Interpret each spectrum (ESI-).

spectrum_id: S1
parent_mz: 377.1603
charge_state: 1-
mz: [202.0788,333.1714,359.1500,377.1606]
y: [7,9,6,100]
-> Likely formula C20H26O7 ([M-H]-, ion C20H25O7-).
Annotated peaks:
333.1714 C19H25O5-
359.1500 C20H23O6-
377.1606 C20H25O7- (precursor)
Structure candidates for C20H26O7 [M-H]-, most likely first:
Gibberellin A66, C=C1C2CCC3C4(C(=O)O)CCCC(C)(C(=O)O)C4C(C(=O)O)C3(C2)C1O 0.10
something else 0.90

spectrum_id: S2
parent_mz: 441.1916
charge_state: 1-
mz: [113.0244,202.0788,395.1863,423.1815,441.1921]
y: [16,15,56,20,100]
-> Ion formula C25H29O7-; adduct and structure open.
Annotated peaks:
113.0244 C5H5O3-
395.1863 C24H27O5-
423.1815 C25H27O6-
441.1921 C25H29O7- (precursor)

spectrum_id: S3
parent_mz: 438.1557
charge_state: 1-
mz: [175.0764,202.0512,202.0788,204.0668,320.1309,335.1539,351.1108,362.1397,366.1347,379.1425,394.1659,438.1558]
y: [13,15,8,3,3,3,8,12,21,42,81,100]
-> Likely formula C24H25NO7 ([M-H]-, ion C24H24NO7-).
Annotated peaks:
175.0764 C11H11O2-
202.0512 C11H8NO3-
351.1108 C20H17NO5-•
362.1397 C22H20NO4-
366.1347 C21H20NO5-
379.1425 C22H21NO5-•
394.1659 C23H24NO5-
438.1558 C24H24NO7- (precursor)

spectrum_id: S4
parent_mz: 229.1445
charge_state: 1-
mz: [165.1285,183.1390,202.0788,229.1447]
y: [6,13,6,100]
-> Ion formula C12H21O4-; adduct and structure open.
Annotated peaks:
165.1285 C11H17O-
183.1390 C11H19O2-
229.1447 C12H21O4- (precursor)

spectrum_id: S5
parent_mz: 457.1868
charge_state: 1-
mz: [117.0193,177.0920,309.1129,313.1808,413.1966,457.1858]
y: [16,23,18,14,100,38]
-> Ion formula C25H29O8-; adduct and structure open.
Annotated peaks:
117.0193 C4H5O4-
177.0920 C11H13O2-
309.1129 C19H17O4-
313.1808 C20H25O3-
413.1966 C24H29O6-
457.1858 C25H29O8- (precursor)

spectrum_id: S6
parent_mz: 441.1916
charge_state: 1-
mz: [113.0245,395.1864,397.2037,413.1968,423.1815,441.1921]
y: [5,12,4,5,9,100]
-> Ion formula C25H29O7-; adduct and structure open.
Annotated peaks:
113.0245 C5H5O3-
395.1864 C24H27O5-
413.1968 C24H29O6-
423.1815 C25H27O6-
441.1921 C25H29O7- (precursor)

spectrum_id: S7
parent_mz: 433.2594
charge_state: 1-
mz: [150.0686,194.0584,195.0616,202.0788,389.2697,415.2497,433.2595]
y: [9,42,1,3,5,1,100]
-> Tentative composition C25H37O6-. Likely class: Prenol lipids.
Annotated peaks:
150.0686 C9H10O2-•
194.0584 C10H10O4-•
389.2697 C24H37O4-
433.2595 C25H37O6- (precursor)

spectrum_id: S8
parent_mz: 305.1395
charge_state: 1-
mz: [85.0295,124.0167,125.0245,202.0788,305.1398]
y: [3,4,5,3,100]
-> Likely formula C17H22O5 ([M-H]-, ion C17H21O5-).
Annotated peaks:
85.0295 C4H5O2-
124.0167 C6H4O3-•
125.0245 C6H5O3-
305.1398 C17H21O5- (precursor)
Structure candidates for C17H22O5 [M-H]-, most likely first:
CC1(C)C2CCC1(C)C(OC(=O)c1cc(O)c(O)c(O)c1)C2 0.23
[(2E)-3,7-dimethylocta-2,6-dienyl] 3,4,5-trihydroxybenzoate, CC(C)=CCCC(C)=CCOC(=O)c1cc(O)c(O)c(O)c1 0.13
CC12CCC(C1)C(C)(C)C2OC(=O)c1cc(O)c(O)c(O)c1 0.08
O=C(OC1CCC2CCCCC2C1)c1cc(O)c(O)c(O)c1 0.03
something else 0.53

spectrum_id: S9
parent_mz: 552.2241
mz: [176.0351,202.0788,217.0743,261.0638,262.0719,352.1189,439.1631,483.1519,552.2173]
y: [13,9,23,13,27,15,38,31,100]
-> No confident match or formula.

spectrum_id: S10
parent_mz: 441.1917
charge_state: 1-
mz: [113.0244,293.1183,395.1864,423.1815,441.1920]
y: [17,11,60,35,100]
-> Ion formula C25H29O7-; adduct and structure open.
Annotated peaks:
113.0244 C5H5O3-
293.1183 C19H17O3-
395.1864 C24H27O5-
423.1815 C25H27O6-
441.1920 C25H29O7- (precursor)

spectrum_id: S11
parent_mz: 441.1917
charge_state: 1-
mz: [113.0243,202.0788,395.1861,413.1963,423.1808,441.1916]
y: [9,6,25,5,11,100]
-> Ion formula C25H29O7-; adduct and structure open.
Annotated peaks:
113.0243 C5H5O3-
395.1861 C24H27O5-
413.1963 C24H29O6-
423.1808 C25H27O6-
441.1916 C25H29O7- (precursor)

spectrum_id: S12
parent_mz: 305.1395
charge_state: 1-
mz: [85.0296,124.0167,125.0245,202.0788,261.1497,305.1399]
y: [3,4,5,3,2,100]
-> Likely formula C17H22O5 ([M-H]-, ion C17H21O5-).
Annotated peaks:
85.0296 C4H5O2-
124.0167 C6H4O3-•
125.0245 C6H5O3-
261.1497 C16H21O3-
305.1399 C17H21O5- (precursor)
Structure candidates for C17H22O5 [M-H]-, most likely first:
CC1(C)C2CCC1(C)C(OC(=O)c1cc(O)c(O)c(O)c1)C2 0.23
[(2E)-3,7-dimethylocta-2,6-dienyl] 3,4,5-trihydroxybenzoate, CC(C)=CCCC(C)=CCOC(=O)c1cc(O)c(O)c(O)c1 0.13
CC12CCC(C1)C(C)(C)C2OC(=O)c1cc(O)c(O)c(O)c1 0.08
O=C(OC1CCC2CCCCC2C1)c1cc(O)c(O)c(O)c1 0.03
something else 0.53

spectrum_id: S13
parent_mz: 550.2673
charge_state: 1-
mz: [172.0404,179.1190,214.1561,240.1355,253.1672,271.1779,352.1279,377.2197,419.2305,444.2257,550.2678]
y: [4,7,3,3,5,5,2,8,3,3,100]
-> Likely formula C29H37N5O6 ([M-H]-, ion C29H36N5O6-).
Annotated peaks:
172.0404 C10H6NO2-
179.1190 C10H15N2O-
214.1561 C10H20N3O2-
240.1355 C11H18N3O3-
253.1672 C12H21N4O2-
271.1779 C12H23N4O3-
377.2197 C19H29N4O4-
419.2305 C21H31N4O5-
444.2257 C22H30N5O5-
550.2678 C29H36N5O6- (precursor)

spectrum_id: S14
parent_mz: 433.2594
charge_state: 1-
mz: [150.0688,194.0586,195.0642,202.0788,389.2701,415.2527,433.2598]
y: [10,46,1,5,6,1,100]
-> Tentative composition C25H37O6-. Likely class: Prenol lipids.
Annotated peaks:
150.0688 C9H10O2-•
194.0586 C10H10O4-•
389.2701 C24H37O4-
433.2598 C25H37O6- (precursor)

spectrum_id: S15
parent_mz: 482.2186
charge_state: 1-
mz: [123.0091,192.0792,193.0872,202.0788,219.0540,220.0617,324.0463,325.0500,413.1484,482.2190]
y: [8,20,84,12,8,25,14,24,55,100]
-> Tentative composition C27H32NO7-.
Annotated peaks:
192.0792 C11H12O3-•
193.0872 C11H13O3-
220.0617 C11H10NO4-
413.1484 C22H23NO7-•
482.2190 C27H32NO7- (precursor)

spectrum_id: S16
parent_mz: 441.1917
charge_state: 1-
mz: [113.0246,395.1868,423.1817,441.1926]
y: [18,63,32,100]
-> Ion formula C25H29O7-; adduct and structure open.
Annotated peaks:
113.0246 C5H5O3-
395.1868 C24H27O5-
423.1817 C25H27O6-
441.1926 C25H29O7- (precursor)

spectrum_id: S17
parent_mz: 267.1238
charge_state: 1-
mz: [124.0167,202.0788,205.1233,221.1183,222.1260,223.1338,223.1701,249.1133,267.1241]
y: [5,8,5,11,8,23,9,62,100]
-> Ion formula C14H19O5-; adduct and structure open.
Annotated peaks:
205.1233 C13H17O2-
221.1183 C13H17O3-
222.1260 C13H18O3-•
223.1338 C13H19O3-
249.1133 C14H17O4-
267.1241 C14H19O5- (precursor)

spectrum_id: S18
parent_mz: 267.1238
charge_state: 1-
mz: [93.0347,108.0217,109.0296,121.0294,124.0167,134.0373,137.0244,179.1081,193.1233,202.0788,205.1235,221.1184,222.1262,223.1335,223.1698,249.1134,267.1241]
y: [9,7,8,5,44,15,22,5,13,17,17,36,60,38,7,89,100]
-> Ion formula C14H19O5-; adduct and structure open.
Annotated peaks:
93.0347 C6H5O-
109.0296 C6H5O2-
121.0294 C7H5O2-
124.0167 C6H4O3-•
134.0373 C8H6O2-•
137.0244 C7H5O3-
179.1081 C11H15O2-
193.1233 C12H17O2-
205.1235 C13H17O2-
221.1184 C13H17O3-
222.1262 C13H18O3-•
223.1335 C13H19O3-
249.1134 C14H17O4-
267.1241 C14H19O5- (precursor)

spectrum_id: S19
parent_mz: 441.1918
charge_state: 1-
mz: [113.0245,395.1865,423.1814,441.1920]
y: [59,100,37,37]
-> Ion formula C25H29O7-; adduct and structure open.
Annotated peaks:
113.0245 C5H5O3-
395.1865 C24H27O5-
423.1814 C25H27O6-
441.1920 C25H29O7- (precursor)

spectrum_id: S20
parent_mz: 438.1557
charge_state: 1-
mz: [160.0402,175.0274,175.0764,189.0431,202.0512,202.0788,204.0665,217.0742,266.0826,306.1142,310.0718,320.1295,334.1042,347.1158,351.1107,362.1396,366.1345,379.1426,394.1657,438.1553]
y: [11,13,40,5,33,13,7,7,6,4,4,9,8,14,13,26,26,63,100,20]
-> Likely formula C24H25NO7 ([M-H]-, ion C24H24NO7-).
Annotated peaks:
160.0402 C9H6NO2-
175.0274 C9H5NO3-•
175.0764 C11H11O2-
202.0512 C11H8NO3-
204.0665 C11H10NO3-
266.0826 C16H12NO3-
306.1142 C19H16NO3-
310.0718 C17H12NO5-
320.1295 C20H18NO3-
347.1158 C21H17NO4-•
351.1107 C20H17NO5-•
362.1396 C22H20NO4-
366.1345 C21H20NO5-
379.1426 C22H21NO5-•
394.1657 C23H24NO5-
438.1553 C24H24NO7- (precursor)

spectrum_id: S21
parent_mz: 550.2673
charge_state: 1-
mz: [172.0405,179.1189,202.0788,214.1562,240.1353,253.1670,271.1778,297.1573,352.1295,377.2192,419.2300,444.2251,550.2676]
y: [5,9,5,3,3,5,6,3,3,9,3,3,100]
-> Likely formula C29H37N5O6 ([M-H]-, ion C29H36N5O6-).
Annotated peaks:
172.0405 C10H6NO2-
179.1189 C10H15N2O-
214.1562 C10H20N3O2-
240.1353 C11H18N3O3-
253.1670 C12H21N4O2-
271.1778 C12H23N4O3-
297.1573 C13H21N4O4-
352.1295 C19H18N3O4-
377.2192 C19H29N4O4-
419.2300 C21H31N4O5-
444.2251 C22H30N5O5-
550.2676 C29H36N5O6- (precursor)

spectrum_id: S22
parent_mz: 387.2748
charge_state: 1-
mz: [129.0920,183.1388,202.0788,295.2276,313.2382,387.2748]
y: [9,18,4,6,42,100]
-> Ion formula C21H39O6-; adduct and structure open. Likely class: Fatty Acyls.
Annotated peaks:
129.0920 C7H13O2-
183.1388 C11H19O2-
295.2276 C18H31O3-
313.2382 C18H33O4-
387.2748 C21H39O6- (precursor)

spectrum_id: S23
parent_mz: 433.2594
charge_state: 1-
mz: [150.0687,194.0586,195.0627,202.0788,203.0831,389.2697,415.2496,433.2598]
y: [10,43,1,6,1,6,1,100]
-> Tentative composition C25H37O6-. Likely class: Prenol lipids.
Annotated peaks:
150.0687 C9H10O2-•
194.0586 C10H10O4-•
389.2697 C24H37O4-
433.2598 C25H37O6- (precursor)

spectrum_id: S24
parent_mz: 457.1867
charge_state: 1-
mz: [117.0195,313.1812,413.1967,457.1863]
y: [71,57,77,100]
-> Ion formula C25H29O8-; adduct and structure open.
Annotated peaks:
117.0195 C4H5O4-
313.1812 C20H25O3-
413.1967 C24H29O6-
457.1863 C25H29O8- (precursor)

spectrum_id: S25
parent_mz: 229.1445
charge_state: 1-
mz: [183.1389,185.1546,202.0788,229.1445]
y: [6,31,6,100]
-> Ion formula C12H21O4-; adduct and structure open.
Annotated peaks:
183.1389 C11H19O2-
185.1546 C11H21O2-
229.1445 C12H21O4- (precursor)
